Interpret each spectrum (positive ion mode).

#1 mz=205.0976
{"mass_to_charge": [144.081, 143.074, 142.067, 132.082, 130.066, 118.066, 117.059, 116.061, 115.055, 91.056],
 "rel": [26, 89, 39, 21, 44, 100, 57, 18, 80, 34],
 "annotation": ["C10H10N+ loss of CH3NO2", "C10H9N+•", "C10H8N+ loss of CH5NO2", "C9H10N+ (*Cc1c[nH]c2ccccc12)", "C9H8N+ indolylmethyl (quinolinium)", "C8H8N+ (*c1c[nH]c2ccccc12)", "C8H7N+•", "", "C9H7+ loss of C2H6N2O2", ""]}
Interpretation: Putatively Tryptophan (C11H12N2O2, [M+H]+): NC(Cc1c[nH]c2ccccc12)C(=O)O. Elutes at 36 s.

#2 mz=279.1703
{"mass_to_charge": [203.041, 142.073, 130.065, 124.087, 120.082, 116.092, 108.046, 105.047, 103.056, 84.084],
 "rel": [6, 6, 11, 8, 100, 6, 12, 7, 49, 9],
 "annotation": ["", "", "C9H8N+", "", "C8H10N+", "", "C6H6NO+", "", "", ""]}
Interpretation: Ion C15H23N2O3+, likely [M+H]+ of C15H22N2O3; structure open. Elutes at 193 s.
Ranked candidates for C15H22N2O3 [M+H]+: H-Phe-Leu-OH, CC(C)CC(NC(=O)C(N)Cc1ccccc1)C(=O)O, p=0.10; something else, p=0.90

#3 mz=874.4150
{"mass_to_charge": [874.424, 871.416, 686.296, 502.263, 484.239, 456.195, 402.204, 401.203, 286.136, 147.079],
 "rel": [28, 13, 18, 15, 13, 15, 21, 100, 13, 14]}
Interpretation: No confident match or formula. Elutes at 194 s.

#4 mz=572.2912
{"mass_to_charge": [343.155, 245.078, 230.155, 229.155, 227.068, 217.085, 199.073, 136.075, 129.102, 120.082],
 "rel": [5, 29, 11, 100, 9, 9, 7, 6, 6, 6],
 "annotation": ["", "C9H13N2O6+", "C15H20NO+", "", "C9H11N2O5+", "C8H13N2O5+", "C8H11N2O4+", "", "", "C8H10N+"]}
Interpretation: Ion C25H42N5O10+, likely [M+H]+ of C25H41N5O10; structure open. Elutes at 196 s.

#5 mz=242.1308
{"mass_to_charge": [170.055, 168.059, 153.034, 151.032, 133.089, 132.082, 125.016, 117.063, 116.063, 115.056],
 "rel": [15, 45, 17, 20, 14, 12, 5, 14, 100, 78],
 "annotation": ["", "C9H11ClN+ loss of C4H10O", "C8H8ClN+•", "", "C9H11N+•", "C9H10N+", "C7H6Cl+ chlorobenzyl", "", "C9H8+•", "C9H7+"]}
Interpretation: Best structure, with high confidence: threo-Dihydrobupropion, CC(NC(C)(C)C)C(O)c1cccc(Cl)c1 (C13H20ClNO, [M+H]+). Elutes at 233 s.
Ranked candidates for C13H20ClNO [M+H]+: threo-Dihydrobupropion, CC(NC(C)(C)C)C(O)c1cccc(Cl)c1, p=0.96; something else, p=0.04

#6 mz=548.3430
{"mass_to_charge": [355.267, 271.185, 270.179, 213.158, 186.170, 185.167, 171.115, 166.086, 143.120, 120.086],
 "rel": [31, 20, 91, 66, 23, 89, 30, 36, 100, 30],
 "annotation": ["C24H35O2+", "", "C8H24N5O5+", "", "", "C10H21N2O+", "", "", "C7H15N2O+", ""]}
Interpretation: Ion C28H46N5O6+, likely [M+H]+ of C28H45N5O6; structure open. Class: Polypeptides. Elutes at 255 s.

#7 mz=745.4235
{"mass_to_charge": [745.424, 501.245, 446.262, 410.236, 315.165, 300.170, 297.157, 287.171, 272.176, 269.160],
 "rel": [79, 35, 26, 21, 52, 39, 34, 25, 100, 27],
 "annotation": ["precursor", "", "", "", "", "", "", "C7H23N6O6+", "", ""]}
Interpretation: Ion C36H57N8O9+, likely [M+H]+ of C36H56N8O9; structure open. Elutes at 256 s.

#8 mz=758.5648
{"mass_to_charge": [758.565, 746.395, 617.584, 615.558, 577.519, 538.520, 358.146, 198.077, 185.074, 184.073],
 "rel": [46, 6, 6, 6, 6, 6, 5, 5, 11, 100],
 "annotation": ["precursor", "", "", "", "C37H69O4+", "C34H68NO3+", "", "C9H12NO4+", "", ""]}
Interpretation: Level 3: PC 34:2 | C42H80NO8P | [M+H]+. Elutes at 375 s.

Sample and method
Organism or sample type: Homo sapiens
Instrument: maXis
Study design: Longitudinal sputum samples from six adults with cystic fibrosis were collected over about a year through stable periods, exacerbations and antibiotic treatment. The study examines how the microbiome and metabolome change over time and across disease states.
Clinical group: cystic fibrosis
Extract: ethyl acetate and methanol
Material: sputum
Method: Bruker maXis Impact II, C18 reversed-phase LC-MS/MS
Data set: Longitudinal CF Sputum Samples
